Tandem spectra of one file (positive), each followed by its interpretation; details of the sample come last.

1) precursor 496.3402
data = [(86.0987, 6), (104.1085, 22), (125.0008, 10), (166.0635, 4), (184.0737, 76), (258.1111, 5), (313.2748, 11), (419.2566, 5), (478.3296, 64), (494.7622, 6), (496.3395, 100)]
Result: Lipid: LPC 16:0 (C24H50NO7P, [M+H]+). Branching and the place of the chain on the backbone are not determined. Elutes at 1.6 min.
Peak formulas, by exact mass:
- 125.0008: C2H6O4P+
- 166.0635: C5H13NO3P+
- 258.1111: C8H21NO6P+
- 313.2748: C19H37O3+
- 419.2566: C21H40O6P+ loss of C3H11NO
- 478.3296: C24H49NO6P+ loss of H2O
- 496.3395: C24H51NO7P+ (precursor)

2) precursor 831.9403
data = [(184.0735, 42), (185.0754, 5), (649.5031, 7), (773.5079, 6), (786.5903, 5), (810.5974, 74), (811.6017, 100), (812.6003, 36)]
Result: No confident match or formula. Elutes at 6.8 min.

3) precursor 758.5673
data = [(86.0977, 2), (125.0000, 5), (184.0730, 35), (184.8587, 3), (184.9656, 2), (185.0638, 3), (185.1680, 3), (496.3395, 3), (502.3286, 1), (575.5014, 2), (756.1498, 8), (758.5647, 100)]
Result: phosphatidylcholine; PC 34:2; C42H80NO8P; [M+H]+. Elutes at 6.2 min.
Peak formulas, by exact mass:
- 125.0000: C2H6O4P+
- 496.3395: C24H51NO7P+
- 502.3286: C26H49NO6P+
- 575.5014: C37H67O4+
- 758.5647: C42H81NO8P+ (precursor)

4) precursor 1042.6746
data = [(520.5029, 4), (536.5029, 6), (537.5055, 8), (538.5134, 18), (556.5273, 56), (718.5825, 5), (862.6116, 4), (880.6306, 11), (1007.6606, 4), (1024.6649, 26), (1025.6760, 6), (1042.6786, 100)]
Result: No annotation. Elutes at 5.4 min.

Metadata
Organism or sample type: Mus musculus
Enos background: +/+
Health: control
Material: kidney
Genotype: db/m
Project: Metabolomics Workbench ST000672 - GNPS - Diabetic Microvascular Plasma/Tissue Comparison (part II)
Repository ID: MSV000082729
